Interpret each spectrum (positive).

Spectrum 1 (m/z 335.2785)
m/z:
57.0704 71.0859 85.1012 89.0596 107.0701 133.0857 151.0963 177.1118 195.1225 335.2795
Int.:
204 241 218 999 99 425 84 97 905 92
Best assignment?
The ion is C18H39O5+. Likely class: Organooxygen compounds. (p = 1.00). RT 13.5 min. CE 30.

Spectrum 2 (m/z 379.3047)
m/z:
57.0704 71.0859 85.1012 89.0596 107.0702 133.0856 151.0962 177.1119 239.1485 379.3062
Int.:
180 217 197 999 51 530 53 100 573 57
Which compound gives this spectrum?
The ion is C20H43O6+. Likely class: Organooxygen compounds. (p = 1.00). RT 13.5 min. CE 30.

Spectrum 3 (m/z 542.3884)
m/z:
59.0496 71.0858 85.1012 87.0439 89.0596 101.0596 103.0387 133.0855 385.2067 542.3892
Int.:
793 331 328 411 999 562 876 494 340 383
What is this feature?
The ion is C26H56NO10+. Likely class: Carboxylic acids and derivatives. (p = 0.98). RT 13.5 min. CE 30.

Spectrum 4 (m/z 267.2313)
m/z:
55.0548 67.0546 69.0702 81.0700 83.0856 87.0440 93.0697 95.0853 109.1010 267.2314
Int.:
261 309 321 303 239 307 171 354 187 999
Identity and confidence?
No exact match. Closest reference: FA 18:1 ([M+H-H2O]+ 265.2526), shifted by +1.9793 (+O -CH2). Ion formula C17H31O2+. The link is tentative. RT 13.5 min. CE 30.

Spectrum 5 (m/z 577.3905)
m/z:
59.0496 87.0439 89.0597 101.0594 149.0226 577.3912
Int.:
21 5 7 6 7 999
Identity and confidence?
Likely formula C28H58O10 ([M+Na]+, ion C28H58NaO10+). Likely class: Organooxygen compounds. Another ion of the same compound would help confirm this. (p = 0.92). RT 13.5 min. CE 30.

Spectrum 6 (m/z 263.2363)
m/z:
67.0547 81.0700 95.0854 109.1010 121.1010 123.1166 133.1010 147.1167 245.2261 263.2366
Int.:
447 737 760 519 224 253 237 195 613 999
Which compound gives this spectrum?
Assigned ions: 95.0854 C7H11+, 81.0700 C6H9+. The ion is C18H31O+. (p = 1.00). RT 13.6 min. CE 30.

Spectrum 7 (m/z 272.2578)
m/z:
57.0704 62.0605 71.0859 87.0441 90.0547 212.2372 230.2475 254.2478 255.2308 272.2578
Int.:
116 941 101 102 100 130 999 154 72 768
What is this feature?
NAE 14:0, C16H33NO2, [M+H]+; N-acylethanolamine by its class-specific fragments. RT 13.6 min. CE 30.

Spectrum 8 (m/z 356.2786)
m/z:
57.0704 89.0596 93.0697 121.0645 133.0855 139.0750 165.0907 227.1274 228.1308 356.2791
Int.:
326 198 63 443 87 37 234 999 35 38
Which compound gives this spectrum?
Fragments: 227.1274 C12H19O4+, 121.0645 C8H9O+. The ion is C20H38NO4+. (p = 1.00). RT 13.6 min. CE 30.

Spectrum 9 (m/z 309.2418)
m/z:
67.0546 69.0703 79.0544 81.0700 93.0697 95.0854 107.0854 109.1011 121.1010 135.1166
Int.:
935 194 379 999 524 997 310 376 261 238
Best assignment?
The ion is C19H33O3+. (p = 1.00). RT 13.7 min. CE 30.

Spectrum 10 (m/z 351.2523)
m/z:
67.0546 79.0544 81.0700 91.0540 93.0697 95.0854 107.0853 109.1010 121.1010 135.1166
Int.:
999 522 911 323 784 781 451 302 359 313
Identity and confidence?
The ion is C21H35O4+. (p = 0.96). RT 13.7 min. CE 30.

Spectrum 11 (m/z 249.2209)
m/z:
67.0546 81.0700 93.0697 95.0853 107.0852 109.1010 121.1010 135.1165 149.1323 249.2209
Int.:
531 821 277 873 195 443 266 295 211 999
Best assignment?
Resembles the [M+H-H2O]+ spectrum of FA 18:2 (m/z 263.2369); the precursor differs by -CH2. Ion formula C17H29O+. RT 13.7 min. CE 30.

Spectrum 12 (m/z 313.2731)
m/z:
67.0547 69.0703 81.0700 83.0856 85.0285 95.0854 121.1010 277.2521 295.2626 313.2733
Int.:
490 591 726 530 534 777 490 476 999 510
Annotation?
Level 3: related to the [M+H-H2O]+ ion of 16-hydroxypalmitic acid, O=C(O)CCCCCCCCCCCCCCCO, with +C3H6O (+58.0419 Da). Ion formula C19H37O3+. Treat the relationship as a lead only. RT 13.7 min. CE 30.

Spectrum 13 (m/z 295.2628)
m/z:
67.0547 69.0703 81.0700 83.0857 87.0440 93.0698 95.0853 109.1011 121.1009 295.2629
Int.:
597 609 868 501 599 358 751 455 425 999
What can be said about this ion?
The ion is C19H35O2+. (p = 0.99) May be an in-source fragment of scan 12. RT 13.7 min. CE 30.

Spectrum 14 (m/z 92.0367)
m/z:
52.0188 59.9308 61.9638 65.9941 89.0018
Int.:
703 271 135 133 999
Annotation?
No annotation. RT 13.8 min. CE 30.

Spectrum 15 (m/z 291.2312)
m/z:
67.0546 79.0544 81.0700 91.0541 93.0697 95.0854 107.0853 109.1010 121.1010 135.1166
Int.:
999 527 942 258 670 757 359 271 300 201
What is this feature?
Peaks explained: 107.0853 C8H11+, 95.0854 C7H11+, 93.0697 C7H9+, 81.0700 C6H9+, 79.0544 C6H7+, 67.0546 C5H7+. The ion is C19H31O2+. (p = 1.00). RT 13.8 min. CE 30.

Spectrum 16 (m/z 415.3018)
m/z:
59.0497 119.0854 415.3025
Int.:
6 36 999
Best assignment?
Likely formula C21H44O6 ([M+Na]+, ion C21H44NaO6+). Likely class: Organooxygen compounds. Another ion of the same compound would help confirm this. (p = 0.91). RT 13.8 min. CE 30.

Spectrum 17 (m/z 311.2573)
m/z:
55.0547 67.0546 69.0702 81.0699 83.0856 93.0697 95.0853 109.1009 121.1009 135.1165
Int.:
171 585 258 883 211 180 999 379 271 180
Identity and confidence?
Assigned ions: 95.0853 C7H11+, 81.0699 C6H9+, 67.0546 C5H7+. The ion is C19H35O3+. (p = 1.00). RT 13.8 min. CE 30.

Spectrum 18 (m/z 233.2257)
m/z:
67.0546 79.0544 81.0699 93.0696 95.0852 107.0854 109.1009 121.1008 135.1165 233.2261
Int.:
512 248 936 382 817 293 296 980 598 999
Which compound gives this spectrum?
The ion is C17H29+. (p = 1.00). RT 13.8 min. CE 30.

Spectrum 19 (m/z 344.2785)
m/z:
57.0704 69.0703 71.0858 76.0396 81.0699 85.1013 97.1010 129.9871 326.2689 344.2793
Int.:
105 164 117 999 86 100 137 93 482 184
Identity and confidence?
Main product ions: 326.2689 C19H36NO3+, 97.1010 C7H13+, 76.0396 C2H6NO2+, 69.0703 C5H9+. The ion is C19H38NO4+. Likely class: Carboxylic acids and derivatives. (p = 1.00). RT 13.9 min. CE 30.

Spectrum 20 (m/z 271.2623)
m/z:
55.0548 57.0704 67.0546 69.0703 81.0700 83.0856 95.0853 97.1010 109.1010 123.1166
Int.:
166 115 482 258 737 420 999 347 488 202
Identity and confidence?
Likely formula C17H34O2 ([M+H]+, ion C17H35O2+). Likely class: Fatty Acyls. (p = 0.82). RT 13.9 min. CE 30.

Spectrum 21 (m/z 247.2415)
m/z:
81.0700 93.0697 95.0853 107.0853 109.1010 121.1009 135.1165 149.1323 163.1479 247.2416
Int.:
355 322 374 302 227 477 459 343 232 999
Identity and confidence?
Main product ions: 135.1165 C10H15+, 121.1009 C9H13+, 95.0853 C7H11+, 81.0700 C6H9+. The ion is C18H31+. (p = 1.00). RT 13.9 min. CE 30.

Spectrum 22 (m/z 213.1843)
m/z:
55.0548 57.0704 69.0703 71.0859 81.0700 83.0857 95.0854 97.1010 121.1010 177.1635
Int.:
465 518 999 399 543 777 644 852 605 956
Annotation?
The ion is C13H25O2+. (p = 1.00). RT 13.9 min. CE 30.

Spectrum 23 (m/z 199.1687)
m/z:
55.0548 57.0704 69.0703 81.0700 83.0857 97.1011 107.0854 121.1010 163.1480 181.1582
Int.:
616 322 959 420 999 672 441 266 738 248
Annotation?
The ion is C12H23O2+. (p = 1.00). RT 13.9 min. CE 30.
Ranked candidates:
  5-Dodecanolide, CCCCCCCC1CCCC(=O)O1 as [M+H]+ (30%)
  3-hydroxylauric acid, CCCCCCCCCC(O)CC(=O)O as [M+H-H2O]+ (3%)
  something else (67%)

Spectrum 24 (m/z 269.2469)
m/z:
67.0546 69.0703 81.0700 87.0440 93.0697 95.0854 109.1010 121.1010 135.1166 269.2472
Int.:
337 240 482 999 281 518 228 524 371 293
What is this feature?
Fragments: 121.1010 C9H13+, 95.0854 C7H11+, 87.0440 C4H7O2+, 81.0700 C6H9+. The ion is C17H33O2+. (p = 1.00). RT 14.0 min. CE 30.

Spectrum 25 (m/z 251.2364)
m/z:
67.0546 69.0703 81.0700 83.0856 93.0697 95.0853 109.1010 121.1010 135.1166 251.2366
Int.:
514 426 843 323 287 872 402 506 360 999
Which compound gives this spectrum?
Peaks explained: 95.0853 C7H11+, 81.0700 C6H9+, 67.0546 C5H7+. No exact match. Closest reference: FA 18:1 ([M+H-H2O]+ 265.2526), shifted by -14.0157 (-CH2). That gives C17H31O+. RT 14.0 min. CE 30.

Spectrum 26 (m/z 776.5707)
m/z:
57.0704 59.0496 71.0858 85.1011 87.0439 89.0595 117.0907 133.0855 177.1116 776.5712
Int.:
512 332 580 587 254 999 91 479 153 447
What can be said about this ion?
Likely formula C38H78O14 ([M+NH4]+, ion C38H82NO14+). Likely class: Organooxygen compounds. (p = 0.90). RT 14.0 min. CE 30.
Ranked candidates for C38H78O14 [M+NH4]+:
  CCCCCCCCCCCCOCCOCCOCCOCCOCCOCCOCCOCCOCCOCCOCCOCCOCCO (47%)
  something else (53%)

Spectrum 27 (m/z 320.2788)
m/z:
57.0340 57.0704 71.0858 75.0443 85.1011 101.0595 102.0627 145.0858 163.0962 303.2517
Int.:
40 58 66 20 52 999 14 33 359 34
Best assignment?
Likely formula C17H34O4 ([M+NH4]+, ion C17H38NO4+). Likely class: Organooxygen compounds. (p = 0.98). RT 14.1 min. CE 30.

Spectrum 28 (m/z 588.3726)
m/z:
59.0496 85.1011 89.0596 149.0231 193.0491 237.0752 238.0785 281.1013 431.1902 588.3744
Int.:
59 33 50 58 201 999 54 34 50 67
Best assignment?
Not annotated. RT 14.1 min. CE 30.

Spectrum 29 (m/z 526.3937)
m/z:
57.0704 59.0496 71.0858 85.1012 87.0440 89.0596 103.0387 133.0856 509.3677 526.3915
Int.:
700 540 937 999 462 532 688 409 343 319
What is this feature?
Assigned ions: 103.0387 C4H7O3+, 85.1012 C6H13+, 71.0858 C5H11+, 57.0704 C4H9+. Likely formula C26H52O9 ([M+NH4]+, ion C26H56NO9+). Likely class: Carboxylic acids and derivatives. (p = 0.95). RT 14.1 min. CE 30.

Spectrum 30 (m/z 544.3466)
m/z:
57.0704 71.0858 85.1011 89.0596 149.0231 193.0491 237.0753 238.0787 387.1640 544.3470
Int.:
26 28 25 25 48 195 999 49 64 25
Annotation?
Not annotated. RT 14.1 min. CE 30.

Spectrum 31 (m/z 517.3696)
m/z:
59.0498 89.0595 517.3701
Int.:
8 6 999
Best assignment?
Likely formula C26H54O8 ([M+Na]+, ion C26H54NaO8+). Likely class: Organooxygen compounds. Another ion of the same compound would help confirm this. (p = 0.92). RT 14.1 min. CE 30.

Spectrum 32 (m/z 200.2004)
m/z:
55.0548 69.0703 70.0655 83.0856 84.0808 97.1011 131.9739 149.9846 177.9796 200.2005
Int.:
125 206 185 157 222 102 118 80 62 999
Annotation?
Likely formula C12H25NO ([M+H]+, ion C12H26NO+). (p = 0.84). RT 14.1 min. CE 30.

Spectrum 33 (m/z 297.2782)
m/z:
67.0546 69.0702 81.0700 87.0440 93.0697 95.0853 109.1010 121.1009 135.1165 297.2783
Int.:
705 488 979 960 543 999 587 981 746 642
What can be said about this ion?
Fragment formulas: 121.1009 C9H13+, 95.0853 C7H11+, 81.0700 C6H9+. The ion is C19H37O2+. (p = 1.00). RT 14.2 min. CE 30.

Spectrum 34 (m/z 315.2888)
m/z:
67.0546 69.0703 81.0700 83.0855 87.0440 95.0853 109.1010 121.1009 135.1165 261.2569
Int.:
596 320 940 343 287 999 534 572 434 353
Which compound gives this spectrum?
Likely formula C19H38O3 ([M+H]+, ion C19H39O3+). (p = 0.92). RT 14.2 min. CE 30.

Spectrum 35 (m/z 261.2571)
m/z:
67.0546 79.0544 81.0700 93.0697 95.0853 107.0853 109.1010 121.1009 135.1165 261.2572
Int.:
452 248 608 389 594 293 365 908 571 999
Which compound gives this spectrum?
The ion is C19H33+. (p = 1.00). RT 14.2 min. CE 30.

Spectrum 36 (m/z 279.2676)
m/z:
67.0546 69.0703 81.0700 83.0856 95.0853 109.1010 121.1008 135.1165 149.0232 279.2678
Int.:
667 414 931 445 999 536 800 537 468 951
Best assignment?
Main product ions: 121.1008 C9H13+, 95.0853 C7H11+, 81.0700 C6H9+. The ion is C19H35O+. (p = 1.00). RT 14.2 min. CE 30.

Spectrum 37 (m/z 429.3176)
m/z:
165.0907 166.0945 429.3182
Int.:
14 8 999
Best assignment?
Likely formula C22H46O6 ([M+Na]+, ion C22H46NaO6+). Likely class: Organooxygen compounds. Another ion of the same compound would help confirm this. (p = 0.92). RT 14.2 min. CE 30.

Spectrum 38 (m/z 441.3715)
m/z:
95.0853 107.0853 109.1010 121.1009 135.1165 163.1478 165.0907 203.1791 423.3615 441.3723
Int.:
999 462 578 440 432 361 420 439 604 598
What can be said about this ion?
The ion is C30H49O2+. Likely class: Prenol lipids. (p = 1.00). RT 14.3 min. CE 30.

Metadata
Mass spectrometer: Thermo Scientific Q Exactive Plus
